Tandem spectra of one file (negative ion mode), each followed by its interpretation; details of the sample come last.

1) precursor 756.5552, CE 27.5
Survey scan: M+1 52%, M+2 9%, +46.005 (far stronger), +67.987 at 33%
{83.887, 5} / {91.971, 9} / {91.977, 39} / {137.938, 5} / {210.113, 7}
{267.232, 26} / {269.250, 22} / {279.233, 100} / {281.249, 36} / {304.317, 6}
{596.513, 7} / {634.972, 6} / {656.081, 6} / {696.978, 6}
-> The ion is C42H79NO8P-. Likely class: Glycerophospholipids. (p = 0.99). It comes off at 591 s.
Peak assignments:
- 210.113 = C11H16NO3-
- 267.232 = C17H31O2-
- 269.250 = C17H33O2-
- 279.233 = C18H31O2-
- 281.249 = C18H33O2-

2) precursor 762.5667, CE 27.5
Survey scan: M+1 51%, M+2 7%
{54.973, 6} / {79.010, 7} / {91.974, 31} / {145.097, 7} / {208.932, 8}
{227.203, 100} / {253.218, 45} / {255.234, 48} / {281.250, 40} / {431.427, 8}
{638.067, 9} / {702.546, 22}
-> Ion C41H81NO9P-, likely [M+HCOO]- of C40H80NO7P; structure open. Likely class: Glycerophospholipids. (p = 0.93). It comes off at 595 s.
Peak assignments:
- 227.203 = C14H27O2-
- 253.218 = C16H29O2-
- 255.234 = C16H31O2-
- 281.250 = C18H33O2-
- 431.427 = C30H55O-
- 702.546 = C39H77NO7P- (C2H4O2 lost)

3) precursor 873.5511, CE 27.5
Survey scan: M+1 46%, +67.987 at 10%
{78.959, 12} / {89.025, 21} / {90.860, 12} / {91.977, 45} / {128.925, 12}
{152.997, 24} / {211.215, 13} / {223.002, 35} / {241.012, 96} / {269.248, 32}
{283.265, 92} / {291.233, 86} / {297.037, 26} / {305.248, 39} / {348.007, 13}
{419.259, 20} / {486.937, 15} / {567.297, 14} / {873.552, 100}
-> phosphatidylinositol; PI 37:3; C46H83O13P; [M-H]-. It comes off at 603 s.
Peak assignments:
- 78.959 = O3P-
- 89.025 = C3H5O3-
- 152.997 = C3H6O5P-
- 223.002 = C6H8O7P-
- 241.012 = C6H10O8P-
- 269.248 = C17H33O2-
- 283.265 = C18H35O2-
- 291.233 = C19H31O2-
- 305.248 = C20H33O2-
- 567.297 = C26H48O11P-
- 873.552 = precursor

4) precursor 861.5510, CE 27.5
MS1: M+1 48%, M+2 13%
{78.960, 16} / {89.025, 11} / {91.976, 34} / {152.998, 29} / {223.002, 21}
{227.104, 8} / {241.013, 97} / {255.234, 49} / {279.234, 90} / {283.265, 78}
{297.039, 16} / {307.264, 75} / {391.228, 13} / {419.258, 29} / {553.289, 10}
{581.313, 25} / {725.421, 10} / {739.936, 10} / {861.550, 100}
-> Lipid: PI 36:2 (C45H83O13P, [M-H]-). Sum composition; the individual chains are not resolved. It comes off at 606 s.
Peak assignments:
- 78.960 = O3P-
- 89.025 = C3H5O3-
- 152.998 = C3H6O5P-
- 223.002 = C6H8O7P-
- 227.104 = C8H20O5P-
- 241.013 = C6H10O8P-
- 255.234 = C16H31O2-
- 279.234 = C18H31O2-
- 283.265 = C18H35O2-
- 307.264 = C20H35O2-
- 581.313 = C27H50O11P-
- 725.421 = C35H66O13P- (C10H16 lost)
- 861.550 = precursor

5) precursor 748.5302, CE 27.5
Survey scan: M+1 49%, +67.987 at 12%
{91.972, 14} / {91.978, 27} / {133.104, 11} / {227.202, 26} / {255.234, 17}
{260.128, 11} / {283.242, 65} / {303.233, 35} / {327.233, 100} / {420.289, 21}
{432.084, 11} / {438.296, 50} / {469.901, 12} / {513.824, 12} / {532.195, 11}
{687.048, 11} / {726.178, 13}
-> The ion is C43H75NO7P-. Likely class: Glycerophospholipids. (p = 1.00). It comes off at 607 s.
Peak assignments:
- 227.202 = C14H27O2-
- 255.234 = C16H31O2-
- 283.242 = C21H31-
- 303.233 = C20H31O2-
- 420.289 = C21H43NO5P-

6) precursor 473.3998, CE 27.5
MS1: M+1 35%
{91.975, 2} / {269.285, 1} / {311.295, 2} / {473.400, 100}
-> Ion C31H53O3-, likely [M-H]- of C31H54O3; structure open. Likely class: Fatty Acyls. (p = 0.98). It comes off at 613 s.
Candidates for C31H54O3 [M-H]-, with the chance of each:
- octadecyl 3-(3-tert-butyl-4-hydroxyphenyl)propanoate, CCCCCCCCCCCCCCCCCCOC(=O)CCc1ccc(O)c(C(C)(C)C)c1, p=23%
- octadecyl 3-(3-butan-2-yl-4-hydroxyphenyl)propanoate, CCCCCCCCCCCCCCCCCCOC(=O)CCc1ccc(O)c(C(C)CC)c1, p=9%
- octadecyl 3-(2-tert-butyl-4-hydroxyphenyl)propanoate, CCCCCCCCCCCCCCCCCCOC(=O)CCc1ccc(O)cc1C(C)(C)C, p=5%
- octadecyl 3-(3-butyl-4-hydroxyphenyl)propanoate, CCCCCCCCCCCCCCCCCCOC(=O)CCc1ccc(O)c(CCCC)c1, p=3%
- something else, p=60%
Peak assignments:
- 269.285 = C18H37O-
- 311.295 = C20H39O2- (C11H14O lost)
- 473.400 = precursor

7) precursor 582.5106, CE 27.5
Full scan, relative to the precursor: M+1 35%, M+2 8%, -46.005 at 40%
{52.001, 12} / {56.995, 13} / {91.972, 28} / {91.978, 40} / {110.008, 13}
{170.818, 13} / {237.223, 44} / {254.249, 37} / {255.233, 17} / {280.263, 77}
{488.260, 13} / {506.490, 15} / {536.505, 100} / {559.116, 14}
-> The ion is C35H68NO5-. Likely class: Sphingolipids. (p = 1.00). It comes off at 624 s.
Peak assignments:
- 237.223 = C16H29O-
- 254.249 = C16H32NO-
- 255.233 = C16H31O2-
- 280.263 = C18H34NO-
- 536.505 = C34H66NO3- (CH2O2 lost)

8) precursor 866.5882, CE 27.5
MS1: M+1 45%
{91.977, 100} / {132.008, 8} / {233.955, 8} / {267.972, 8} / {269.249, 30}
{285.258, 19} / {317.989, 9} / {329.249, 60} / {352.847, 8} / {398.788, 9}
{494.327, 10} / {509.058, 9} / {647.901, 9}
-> Tentative composition C48H85NO10P-. It comes off at 632 s.
Peak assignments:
- 269.249 = C17H33O2-
- 285.258 = C21H33-
- 329.249 = C22H33O2-
- 494.327 = C24H49NO7P-

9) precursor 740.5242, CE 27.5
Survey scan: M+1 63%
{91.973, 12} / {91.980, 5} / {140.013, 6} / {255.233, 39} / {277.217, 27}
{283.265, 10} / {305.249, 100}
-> [M-H]- of PE 16:0_20:3, C41H76NO8P (rule-based lipid annotation). It comes off at 639 s.
Peak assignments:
- 140.013 = C2H7NO4P-
- 255.233 = C16H31O2-
- 277.217 = C18H29O2-
- 283.265 = C18H35O2-
- 305.249 = C20H33O2-

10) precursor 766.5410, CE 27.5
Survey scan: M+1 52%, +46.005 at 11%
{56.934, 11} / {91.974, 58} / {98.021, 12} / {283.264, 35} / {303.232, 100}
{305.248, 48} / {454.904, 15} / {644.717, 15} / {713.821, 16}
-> Lipid PE 38:4 (C43H78NO8P, [M-H]-); chains and positions are not fixed. (p = 0.92). It comes off at 659 s.
Peak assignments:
- 283.264 = C18H35O2-
- 303.232 = C20H31O2-
- 305.248 = C20H33O2-

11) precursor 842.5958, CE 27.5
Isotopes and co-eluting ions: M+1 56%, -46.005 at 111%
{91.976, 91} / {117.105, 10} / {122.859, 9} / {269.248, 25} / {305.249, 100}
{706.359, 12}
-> The ion is C46H85NO10P-. Likely class: Glycerophospholipids. (p = 1.00). It comes off at 672 s.
Peak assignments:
- 269.248 = C17H33O2-
- 305.249 = C20H33O2-

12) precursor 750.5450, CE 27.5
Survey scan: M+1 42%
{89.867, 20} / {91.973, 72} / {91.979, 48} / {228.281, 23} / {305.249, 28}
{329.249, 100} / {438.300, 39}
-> Ion C43H77NO7P-, likely [M-H]- of C43H78NO7P; structure open. Likely class: Glycerophospholipids. (p = 0.99). It comes off at 685 s.
Peak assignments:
- 305.249 = C20H33O2-
- 329.249 = C22H33O2-
- 438.300 = C21H45NO6P-

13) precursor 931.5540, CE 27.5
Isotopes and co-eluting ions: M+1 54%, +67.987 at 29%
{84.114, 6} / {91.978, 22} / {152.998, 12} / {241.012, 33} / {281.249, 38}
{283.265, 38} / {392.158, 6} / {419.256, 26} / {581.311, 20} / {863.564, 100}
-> Lipid PI 36:1 (C45H85O13P, [M-H+HCOONa]-); chains and positions are not fixed. Another ion of the same compound would help confirm this. (p = 0.92). It comes off at 688 s.
Peak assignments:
- 283.265 = C18H35O2-

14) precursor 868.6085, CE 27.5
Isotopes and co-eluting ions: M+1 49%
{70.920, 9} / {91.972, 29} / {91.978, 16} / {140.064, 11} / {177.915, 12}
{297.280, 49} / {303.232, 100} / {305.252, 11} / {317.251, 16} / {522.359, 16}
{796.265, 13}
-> Ion C48H87NO10P-, likely [M+HCOO]- of C47H86NO8P; structure open. Likely class: Glycerophospholipids. (p = 0.93). It comes off at 688 s.
Peak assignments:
- 297.280 = C19H37O2-
- 303.232 = C20H31O2-
- 305.252 = C20H33O2-
- 317.251 = C21H33O2-
- 522.359 = C26H53NO7P-

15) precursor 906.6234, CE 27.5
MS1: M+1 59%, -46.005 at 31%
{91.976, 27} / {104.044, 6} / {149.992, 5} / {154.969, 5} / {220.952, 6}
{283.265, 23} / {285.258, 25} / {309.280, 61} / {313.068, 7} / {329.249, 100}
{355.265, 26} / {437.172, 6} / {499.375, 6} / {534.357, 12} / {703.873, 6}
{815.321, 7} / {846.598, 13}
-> Lipid: PC 42:6 (C50H88NO8P, [M+HCOO]-). It comes off at 698 s.
Peak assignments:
- 283.265 = C18H35O2-
- 285.258 = C21H33-
- 309.280 = C20H37O2-
- 329.249 = C22H33O2-
- 534.357 = C27H53NO7P-
- 846.598 = C49H85NO8P- (C2H4O2 lost)

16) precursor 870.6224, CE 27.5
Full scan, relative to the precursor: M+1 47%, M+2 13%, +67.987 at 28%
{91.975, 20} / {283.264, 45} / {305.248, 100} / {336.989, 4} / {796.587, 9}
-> [M+CH3COO]- of PC 18:0_20:3, C46H86NO8P (rule-based lipid annotation). It comes off at 712 s.
Peak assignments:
- 283.264 = C18H35O2-
- 305.248 = C20H33O2-
- 796.587 = C45H83NO8P- (C3H6O2 lost)

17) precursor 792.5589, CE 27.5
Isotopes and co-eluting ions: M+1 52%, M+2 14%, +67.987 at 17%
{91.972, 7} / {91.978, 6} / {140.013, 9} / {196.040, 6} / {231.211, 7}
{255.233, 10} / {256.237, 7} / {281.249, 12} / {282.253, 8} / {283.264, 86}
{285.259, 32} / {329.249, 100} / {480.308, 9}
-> Head-group and chain ions give phosphatidylethanolamine: PE 18:0_22:5, C45H80NO8P, [M-H]-. Chain lengths come from the fragments; sn-positions and double-bond positions are open. It comes off at 734 s.
Peak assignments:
- 140.013 = C2H7NO4P-
- 231.211 = C17H27-
- 255.233 = C16H31O2-
- 281.249 = C18H33O2-
- 283.264 = C18H35O2-
- 285.259 = C21H33-
- 329.249 = C22H33O2-
- 480.308 = C23H47NO7P-

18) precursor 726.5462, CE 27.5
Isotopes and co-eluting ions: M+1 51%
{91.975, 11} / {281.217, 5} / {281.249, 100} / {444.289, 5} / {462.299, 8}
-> Lipid PE O-36:3 (C41H78NO7P, [M-H]-); chains and positions are not fixed. (p = 0.96). It comes off at 741 s.
Peak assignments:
- 281.249 = C18H33O2-
- 444.289 = C23H43NO5P-
- 462.299 = C23H45NO6P-

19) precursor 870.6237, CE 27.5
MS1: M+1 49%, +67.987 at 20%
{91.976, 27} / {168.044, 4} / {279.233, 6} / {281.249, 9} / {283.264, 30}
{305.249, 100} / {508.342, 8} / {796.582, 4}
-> Fragments are those of a phosphatidylcholine. Mass fits PC 18:0_20:3, C46H86NO8P, as [M+CH3COO]-. Chain lengths come from the fragments; sn-positions and double-bond positions are open. It comes off at 744 s.
Peak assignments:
- 168.044 = C4H11NO4P-
- 279.233 = C18H31O2-
- 281.249 = C18H33O2-
- 283.264 = C18H35O2-
- 305.249 = C20H33O2-
- 508.342 = C25H51NO7P-
- 796.582 = C45H83NO8P- (C3H6O2 lost)

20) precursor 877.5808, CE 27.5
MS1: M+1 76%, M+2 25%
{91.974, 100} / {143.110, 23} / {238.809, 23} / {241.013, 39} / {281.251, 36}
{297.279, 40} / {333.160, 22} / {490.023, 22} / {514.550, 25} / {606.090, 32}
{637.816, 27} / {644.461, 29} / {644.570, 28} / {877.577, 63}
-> Head-group and chain ions give phosphatidylinositol: PI 18:1_19:0, C46H87O13P, [M-H]-. It comes off at 753 s.
Peak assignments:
- 143.110 = C8H15O2-
- 241.013 = C6H10O8P-
- 281.251 = C18H33O2-
- 297.279 = C19H37O2-
- 877.577 = precursor

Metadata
Organism: Mus musculus
Mass spectrometer: Thermo Q Exactive Orbitrap
This injection: material: blood plasma; treatment: vehicle; medium: linoleic acid-enriched diet; sample source: Plasma; chromatography: Reversed phase; Thermo Acclaim C30 (150 x 2.1mm,3um); diet: LA
Project: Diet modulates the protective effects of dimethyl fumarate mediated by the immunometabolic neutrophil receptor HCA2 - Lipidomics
